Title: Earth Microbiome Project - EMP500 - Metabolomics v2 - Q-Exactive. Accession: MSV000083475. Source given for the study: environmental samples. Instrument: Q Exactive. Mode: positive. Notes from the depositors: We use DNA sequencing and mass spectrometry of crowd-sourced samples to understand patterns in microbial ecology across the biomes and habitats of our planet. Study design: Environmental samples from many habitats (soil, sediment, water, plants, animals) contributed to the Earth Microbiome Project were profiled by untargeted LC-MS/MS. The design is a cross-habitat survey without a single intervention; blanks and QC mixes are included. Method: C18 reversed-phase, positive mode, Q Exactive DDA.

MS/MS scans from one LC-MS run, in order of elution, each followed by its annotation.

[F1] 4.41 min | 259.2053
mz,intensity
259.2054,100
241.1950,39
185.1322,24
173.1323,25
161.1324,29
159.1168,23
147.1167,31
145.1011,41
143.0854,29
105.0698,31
Ion formula C18H27O+; adduct and structure open. (p = 1.00).
Fragment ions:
105.0698 = C8H9+ (loss of C10H18O)
143.0854 = C11H11+ (loss of C7H16O)
145.1011 = C11H13+ (loss of C7H14O)
147.1167 = C11H15+ (loss of C7H12O)
159.1168 = C12H15+ (loss of C6H12O)
161.1324 = C12H17+ (loss of C6H10O)
173.1323 = C13H17+ (loss of C5H10O)
185.1322 = C14H17+ (loss of C4H10O)
241.1950 = C18H25+ (loss of H2O)
259.2054 = C18H27O+ precursor

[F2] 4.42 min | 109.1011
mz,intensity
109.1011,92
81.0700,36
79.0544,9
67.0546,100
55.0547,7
Ion formula C8H13+; adduct and structure open. (p = 1.00).
Fragment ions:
55.0547 = C4H7+ (loss of C4H6)
67.0546 = C5H7+ (loss of C3H6)
79.0544 = C6H7+ (loss of C2H6)
81.0700 = C6H9+ (loss of C2H4)
109.1011 = C8H13+ precursor

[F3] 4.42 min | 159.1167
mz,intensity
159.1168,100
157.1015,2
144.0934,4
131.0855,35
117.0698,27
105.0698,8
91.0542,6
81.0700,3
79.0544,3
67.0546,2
Ion formula C12H15+; adduct and structure open. (p = 1.00).
Fragment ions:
67.0546 = C5H7+ (loss of C7H8)
79.0544 = C6H7+ (loss of C6H8)
81.0700 = C6H9+ (loss of C6H6)
91.0542 = C7H7+ (loss of C5H8)
105.0698 = C8H9+ (loss of C4H6)
117.0698 = C9H9+ (loss of C3H6)
131.0855 = C10H11+ (loss of C2H4)
144.0934 = C11H12+•
159.1168 = C12H15+ precursor

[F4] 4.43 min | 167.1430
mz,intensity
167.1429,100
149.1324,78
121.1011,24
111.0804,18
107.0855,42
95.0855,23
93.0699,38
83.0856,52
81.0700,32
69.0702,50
Ion formula C11H19O+; adduct and structure open. (p = 1.00).
Fragment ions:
69.0702 = C5H9+ (loss of C6H10O)
81.0700 = C6H9+ (loss of C5H10O)
83.0856 = C6H11+ (loss of C5H8O)
93.0699 = C7H9+ (loss of C4H10O)
95.0855 = C7H11+ (loss of C4H8O)
107.0855 = C8H11+ (loss of C3H8O)
111.0804 = C7H11O+ (loss of C4H8)
121.1011 = C9H13+ (loss of C2H6O)
149.1324 = C11H17+ (loss of H2O)
167.1429 = C11H19O+ precursor

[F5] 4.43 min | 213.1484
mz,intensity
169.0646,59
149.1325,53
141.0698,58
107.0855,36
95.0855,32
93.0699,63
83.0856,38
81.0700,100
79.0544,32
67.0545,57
Ion formula C12H21O3+; adduct and structure open. (p = 1.00).
Fragment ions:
67.0545 = C5H7+ (loss of C7H14O3)
79.0544 = C6H7+ (loss of C6H14O3)
81.0700 = C6H9+ (loss of C6H12O3)
83.0856 = C6H11+ (loss of C6H10O3)
93.0699 = C7H9+ (loss of C5H12O3)
95.0855 = C7H11+ (loss of C5H10O3)
107.0855 = C8H11+ (loss of C4H10O3)
149.1325 = C11H17+ (loss of CH2O2 + H2O)

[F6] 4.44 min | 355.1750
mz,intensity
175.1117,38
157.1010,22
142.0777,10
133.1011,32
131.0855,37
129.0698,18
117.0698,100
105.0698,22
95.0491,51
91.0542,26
C18H27O7+; most likely C18H26O7 as [M+H]+. No structure assigned. (p = 0.96).
Fragment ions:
91.0542 = C7H7+
95.0491 = C6H7O+
105.0698 = C8H9+
117.0698 = C9H9+
129.0698 = C10H9+
131.0855 = C10H11+
133.1011 = C10H13+
142.0777 = C11H10+•
157.1010 = C12H13+ (loss of C6H14O7)
175.1117 = C12H15O+ (loss of C6H12O6)

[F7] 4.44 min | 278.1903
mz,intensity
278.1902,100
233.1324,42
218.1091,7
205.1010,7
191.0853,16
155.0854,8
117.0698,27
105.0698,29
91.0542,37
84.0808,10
[M+H]+ of Amitriptyline (C20H23N); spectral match. c1ccc2c(c1)C(=CCCN(C)C)c1ccccc1CC2.
Fragment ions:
84.0808 = C5H10N+ (loss of C15H14)
91.0542 = C7H7+ benzyl/tropylium
105.0698 = C8H9+ (loss of C12H15N)
117.0698 = C9H9+ (loss of C11H15N)
155.0854 = C12H11+ (loss of C8H13N)
191.0853 = C15H11+ (loss of C5H13N)
205.1010 = C16H13+ (loss of C4H11N)
218.1091 = C17H14+•
233.1324 = C18H17+ (loss of C2H7N)
278.1902 = C20H24N+ precursor

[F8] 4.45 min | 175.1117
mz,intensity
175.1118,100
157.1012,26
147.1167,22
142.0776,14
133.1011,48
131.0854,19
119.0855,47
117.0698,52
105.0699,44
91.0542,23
Ion formula C12H15O+; adduct and structure open. (p = 1.00).
Fragment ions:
91.0542 = C7H7+ (loss of C5H8O)
105.0699 = C8H9+ (loss of C4H6O)
117.0698 = C9H9+ (loss of C3H6O)
119.0855 = C9H11+ (loss of C3H4O)
131.0854 = C10H11+ (loss of C2H4O)
133.1011 = C10H13+ (loss of C2H2O)
142.0776 = C11H10+•
147.1167 = C11H15+ (loss of CO)
157.1012 = C12H13+ (loss of H2O)
175.1118 = C12H15O+ precursor
